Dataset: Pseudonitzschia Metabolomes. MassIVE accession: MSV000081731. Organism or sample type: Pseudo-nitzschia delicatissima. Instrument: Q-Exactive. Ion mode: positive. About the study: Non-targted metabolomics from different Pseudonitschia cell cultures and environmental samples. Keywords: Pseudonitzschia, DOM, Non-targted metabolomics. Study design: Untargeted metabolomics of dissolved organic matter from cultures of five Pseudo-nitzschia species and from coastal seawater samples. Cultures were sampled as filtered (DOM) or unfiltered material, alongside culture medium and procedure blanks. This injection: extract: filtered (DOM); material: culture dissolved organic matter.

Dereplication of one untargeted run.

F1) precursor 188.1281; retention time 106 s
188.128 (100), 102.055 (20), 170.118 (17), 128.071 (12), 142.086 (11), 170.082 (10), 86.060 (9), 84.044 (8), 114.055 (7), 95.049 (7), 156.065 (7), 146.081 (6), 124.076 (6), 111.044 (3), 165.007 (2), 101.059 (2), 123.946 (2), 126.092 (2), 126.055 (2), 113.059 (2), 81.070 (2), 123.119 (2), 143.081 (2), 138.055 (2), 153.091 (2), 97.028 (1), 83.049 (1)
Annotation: Ion formula C9H18NO3+; adduct and structure open. Confidence 1.00.
Fragment ions: 81.070 = C6H9+; 83.049 = C5H7O+; 84.044 = C4H6NO+; 86.060 = C4H8NO+; 95.049 = C6H7O+ loss of C3H11NO2; 97.028 = C5H5O2+ loss of C4H13NO; 101.059 = C5H9O2+ loss of C4H9NO; 102.055 = C4H8NO2+ loss of C5H10O; 111.044 = C6H7O2+ loss of C3H11NO; 113.059 = C6H9O2+ loss of C3H9NO; 114.055 = C5H8NO2+ loss of C4H10O; 124.076 = C7H10NO+ loss of C2H8O2; 126.055 = C6H8NO2+ loss of C3H10O; 126.092 = C7H12NO+ loss of C2H6O2; 128.071 = C6H10NO2+ loss of C3H8O; 142.086 = C7H12NO2+ loss of C2H6O; 146.081 = C6H12NO3+ loss of C3H6; 153.091 = C9H13O2+ loss of H2O + NH3; 170.118 = C9H16NO2+ loss of H2O; 188.128 = precursor

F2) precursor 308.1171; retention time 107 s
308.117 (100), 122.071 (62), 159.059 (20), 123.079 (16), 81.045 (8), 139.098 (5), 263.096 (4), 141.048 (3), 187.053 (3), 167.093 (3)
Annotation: Ion formula C13H18N5O2S+; adduct and structure open. Confidence 0.91.
Fragment ions: 81.045 = C4H5N2+; 122.071 = C6H8N3+; 123.079 = C6H9N3+•; 139.098 = C6H11N4+; 141.048 = C6H9N2S+; 159.059 = C6H11N2OS+; 167.093 = C7H11N4O+; 187.053 = C7H11N2O2S+; 263.096 = C12H15N4OS+ loss of CH3NO; 308.117 = precursor

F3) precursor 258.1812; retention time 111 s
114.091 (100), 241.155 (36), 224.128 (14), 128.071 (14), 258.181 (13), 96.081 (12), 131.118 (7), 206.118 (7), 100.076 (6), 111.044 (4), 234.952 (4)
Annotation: Likely formula C12H23N3O3 ([M+H]+, ion C12H24N3O3+). Confidence 0.97.
Fragment ions: 96.081 = C6H10N+; 100.076 = C5H10NO+; 111.044 = C6H7O2+; 114.091 = C6H12NO+; 128.071 = C6H10NO2+; 131.118 = C6H15N2O+; 241.155 = C12H21N2O3+ loss of NH3; 258.181 = precursor
Structure candidates for C12H23N3O3 [M+H]+, most likely first: NC(=O)CCCCCNC(=O)CCCCC(N)=O (in silico): 18%; none of these: 82%

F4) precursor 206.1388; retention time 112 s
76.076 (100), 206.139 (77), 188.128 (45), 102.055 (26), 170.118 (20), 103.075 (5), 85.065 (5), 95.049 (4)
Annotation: Putatively Dexpanthenol (C9H19NO4, [M+H]+): OC(C(=O)NCCCO)C(C)(C)CO.
Fragment ions: 76.076 = C3H10NO+; 85.065 = C5H9O+; 95.049 = C6H7O+; 102.055 = C4H8NO2+; 103.075 = C5H11O2+; 170.118 = C9H16NO2+ loss of 2 H2O; 188.128 = C9H18NO3+ loss of H2O; 206.139 = precursor

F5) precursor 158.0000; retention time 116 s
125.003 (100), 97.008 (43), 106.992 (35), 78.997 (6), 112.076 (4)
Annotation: No confident match or formula.

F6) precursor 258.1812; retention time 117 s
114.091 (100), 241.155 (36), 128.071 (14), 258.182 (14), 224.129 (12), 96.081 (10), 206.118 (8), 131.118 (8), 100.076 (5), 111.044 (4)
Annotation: Likely formula C12H23N3O3 ([M+H]+, ion C12H24N3O3+). Likely class: Fatty Acyls. Confidence 0.97.
Fragment ions: 96.081 = C6H10N+; 100.076 = C5H10NO+; 111.044 = C6H7O2+; 114.091 = C6H12NO+; 128.071 = C6H10NO2+; 131.118 = C6H15N2O+; 241.155 = C12H21N2O3+ loss of NH3; 258.182 = precursor
Structure candidates for C12H23N3O3 [M+H]+, most likely first: NC(=O)CCCCCNC(=O)CCCCC(N)=O (in silico): 18%; none of these: 82%

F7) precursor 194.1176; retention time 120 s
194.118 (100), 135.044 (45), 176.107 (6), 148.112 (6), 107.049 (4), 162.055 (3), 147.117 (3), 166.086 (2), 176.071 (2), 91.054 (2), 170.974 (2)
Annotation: Likely formula C11H15NO2 ([M+H]+, ion C11H16NO2+). Confidence 0.87.
Fragment ions: 107.049 = C7H7O+ loss of C4H9NO; 135.044 = C8H7O2+ loss of C3H9N; 148.112 = C10H14N+ loss of CH2O2; 166.086 = C9H12NO2+ loss of C2H4; 176.107 = C11H14NO+ loss of H2O; 194.118 = precursor
Structure candidates for C11H15NO2 [M+H]+, most likely first: 2-phenyl-2-(propylamino)acetic acid, CCCNC(C(=O)O)c1ccccc1: 14%; 2-phenyl-2-(trimethylazaniumyl)acetate, C[N+](C)(C)C(C(=O)[O-])c1ccccc1: 7%; none of these: 79%

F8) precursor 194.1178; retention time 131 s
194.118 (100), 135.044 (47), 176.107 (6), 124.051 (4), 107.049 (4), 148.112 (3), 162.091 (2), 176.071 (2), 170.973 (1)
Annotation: Likely formula C11H15NO2 ([M+H]+, ion C11H16NO2+). Confidence 0.86.
Fragment ions: 107.049 = C7H7O+ loss of C4H9NO; 135.044 = C8H7O2+ loss of C3H9N; 148.112 = C10H14N+ loss of CH2O2; 162.091 = C10H12NO+ loss of CH4O; 176.107 = C11H14NO+ loss of H2O; 194.118 = precursor
Structure candidates for C11H15NO2 [M+H]+, most likely first: 2-phenyl-2-(propylamino)acetic acid, CCCNC(C(=O)O)c1ccccc1: 14%; 2-phenyl-2-(trimethylazaniumyl)acetate, C[N+](C)(C)C(C(=O)[O-])c1ccccc1: 7%; none of these: 79%

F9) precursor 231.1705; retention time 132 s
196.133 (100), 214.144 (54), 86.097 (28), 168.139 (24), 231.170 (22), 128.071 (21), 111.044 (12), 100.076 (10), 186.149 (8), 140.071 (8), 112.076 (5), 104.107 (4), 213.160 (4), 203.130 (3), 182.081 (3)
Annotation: Likely formula C11H22N2O3 ([M+H]+, ion C11H23N2O3+). Likely class: Fatty Acyls. Confidence 0.72.
Fragment ions: 86.097 = C5H12N+; 100.076 = C5H10NO+; 104.107 = C5H14NO+; 111.044 = C6H7O2+; 112.076 = C6H10NO+; 128.071 = C6H10NO2+; 168.139 = C10H18NO+ loss of CH5NO2; 186.149 = C10H20NO2+ loss of CH3NO; 196.133 = C11H18NO2+ loss of H2O + NH3; 214.144 = C11H20NO3+ loss of NH3; 231.170 = precursor
Structure candidates for C11H22N2O3 [M+H]+, most likely first: NC(=O)CCCCC(=O)NCCCCCO (in silico): 14%; none of these: 86%

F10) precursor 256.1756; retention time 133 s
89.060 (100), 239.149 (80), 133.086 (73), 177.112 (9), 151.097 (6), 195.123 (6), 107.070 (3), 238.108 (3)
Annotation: pentaethylene glycol, OCCOCCOCCOCCOCCO; C10H22O6, [M+NH4]+. No standard was run. Likely class: Organooxygen compounds. Confidence 0.91.
Fragment ions: 89.060 = C4H9O2+; 133.086 = C6H13O3+; 151.097 = C6H15O4+; 177.112 = C8H17O4+ loss of C2H9NO2; 195.123 = C8H19O5+ loss of C2H7NO; 239.149 = C10H23O6+ loss of NH3
Structure candidates for C10H22O6 [M+NH4]+, most likely first: pentaethylene glycol, OCCOCCOCCOCCOCCO: 91%; none of these: 9%

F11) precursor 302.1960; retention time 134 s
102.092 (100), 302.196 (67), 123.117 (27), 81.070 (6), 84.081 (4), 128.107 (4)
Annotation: Likely formula C15H27NO5 ([M+H]+, ion C15H28NO5+). Confidence 0.99.
Fragment ions: 81.070 = C6H9+; 84.081 = C5H10N+; 102.092 = C5H12NO+; 123.117 = C9H15+; 302.196 = precursor
Structure candidates for C15H27NO5 [M+H]+, most likely first: CC1(C)CC(OC(=O)CCC(=O)O)CC(C)(C)N1CCO: 61%; CC1(C)CC(O)CC(C)(C)N1CCOC(=O)CCC(=O)O: 5%; CCON1C(C)(C)CC(OC(=O)CCC(=O)O)CC1(C)C: 4%; CC(O)N1C(C)(C)CC(OC(=O)CCC(=O)O)CC1(C)C: 3%; none of these: 27%

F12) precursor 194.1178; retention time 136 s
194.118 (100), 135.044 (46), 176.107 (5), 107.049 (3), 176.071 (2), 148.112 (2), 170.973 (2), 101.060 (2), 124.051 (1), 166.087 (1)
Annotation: Likely formula C11H15NO2 ([M+H]+, ion C11H16NO2+). Confidence 0.87.
Fragment ions: 107.049 = C7H7O+ loss of C4H9NO; 135.044 = C8H7O2+ loss of C3H9N; 148.112 = C10H14N+ loss of CH2O2; 176.107 = C11H14NO+ loss of H2O; 194.118 = precursor
Structure candidates for C11H15NO2 [M+H]+, most likely first: 2-phenyl-2-(propylamino)acetic acid, CCCNC(C(=O)O)c1ccccc1: 14%; 2-phenyl-2-(trimethylazaniumyl)acetate, C[N+](C)(C)C(C(=O)[O-])c1ccccc1: 7%; none of these: 79%

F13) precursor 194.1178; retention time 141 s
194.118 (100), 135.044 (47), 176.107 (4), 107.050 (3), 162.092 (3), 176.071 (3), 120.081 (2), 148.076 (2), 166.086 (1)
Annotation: Ion formula C11H16NO2+; adduct and structure open. Confidence 1.00.
Fragment ions: 107.050 = C7H7O+ loss of C4H9NO; 135.044 = C8H7O2+ loss of C3H9N; 162.092 = C10H12NO+ loss of CH4O; 176.107 = C11H14NO+ loss of H2O; 194.118 = precursor

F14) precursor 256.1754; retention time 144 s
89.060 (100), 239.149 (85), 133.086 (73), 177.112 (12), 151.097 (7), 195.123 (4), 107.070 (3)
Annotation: pentaethylene glycol, OCCOCCOCCOCCOCCO; C10H22O6, [M+NH4]+. No standard was run. Likely class: Organooxygen compounds. Confidence 0.91.
Fragment ions: 89.060 = C4H9O2+; 133.086 = C6H13O3+; 151.097 = C6H15O4+; 177.112 = C8H17O4+ loss of C2H9NO2; 195.123 = C8H19O5+ loss of C2H7NO; 239.149 = C10H23O6+ loss of NH3
Structure candidates for C10H22O6 [M+NH4]+, most likely first: pentaethylene glycol, OCCOCCOCCOCCOCCO: 91%; none of these: 9%

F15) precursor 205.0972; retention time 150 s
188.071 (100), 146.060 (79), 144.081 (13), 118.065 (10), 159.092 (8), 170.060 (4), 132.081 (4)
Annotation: Tryptophan, C11H12N2O2, [M+H]+, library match (level 2). SMILES NC(Cc1c[nH]c2ccccc12)C(=O)O Could also be O=C(O)CNCc1c[nH]c2ccccc12.
Fragment ions: 118.065 = C8H8N+ loss of C3H5NO2; 132.081 = C9H10N+ loss of C2H3NO2; 144.081 = C10H10N+ loss of CH3NO2; 146.060 = C9H8NO+ loss of C2H5NO; 159.092 = C10H11N2+ loss of CH2O2; 170.060 = C11H8NO+ loss of H2O + NH3; 188.071 = C11H10NO2+ loss of NH3

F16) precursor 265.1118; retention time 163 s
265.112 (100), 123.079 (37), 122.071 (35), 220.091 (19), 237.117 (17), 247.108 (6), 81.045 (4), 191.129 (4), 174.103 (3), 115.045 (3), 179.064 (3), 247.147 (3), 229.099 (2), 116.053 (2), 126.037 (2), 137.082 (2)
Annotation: Ion formula C12H17N4OS+; adduct and structure open. Confidence 0.93.
Fragment ions: 81.045 = C4H5N2+; 116.053 = C5H10NS+; 122.071 = C6H8N3+; 123.079 = C6H9N3+•; 126.037 = C6H8NS+; 137.082 = C6H9N4+; 174.103 = C10H12N3+ loss of C2H5NOS; 179.064 = C9H11N2S+ loss of C3H6N2O; 191.129 = C10H15N4+ loss of C2H2OS; 220.091 = C11H14N3S+ loss of CH3NO; 237.117 = C11H17N4S+ loss of CO; 265.112 = precursor

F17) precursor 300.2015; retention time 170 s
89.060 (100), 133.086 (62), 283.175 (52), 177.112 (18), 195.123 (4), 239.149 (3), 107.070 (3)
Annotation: Hexaethylene glycol, OCCOCCOCCOCCOCCOCCO; C12H26O7, [M+NH4]+. No standard was run. Likely class: Organooxygen compounds. Confidence 0.95.
Fragment ions: 89.060 = C4H9O2+; 133.086 = C6H13O3+; 195.123 = C8H19O5+; 283.175 = C12H27O7+ loss of NH3
Structure candidates for C12H26O7 [M+NH4]+, most likely first: Hexaethylene glycol, OCCOCCOCCOCCOCCOCCO: 95%; none of these: 5%

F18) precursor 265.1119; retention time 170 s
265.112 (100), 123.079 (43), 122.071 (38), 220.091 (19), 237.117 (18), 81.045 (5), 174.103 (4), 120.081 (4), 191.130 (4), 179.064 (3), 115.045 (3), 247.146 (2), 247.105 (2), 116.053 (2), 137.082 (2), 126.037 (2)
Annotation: Ion formula C12H17N4OS+; adduct and structure open. Confidence 0.93.
Fragment ions: 81.045 = C4H5N2+; 116.053 = C5H10NS+; 120.081 = C8H10N+; 122.071 = C6H8N3+; 123.079 = C6H9N3+•; 174.103 = C10H12N3+ loss of C2H5NOS; 179.064 = C9H11N2S+ loss of C3H6N2O; 191.130 = C10H15N4+ loss of C2H2OS; 220.091 = C11H14N3S+ loss of CH3NO; 237.117 = C11H17N4S+ loss of CO; 265.112 = precursor
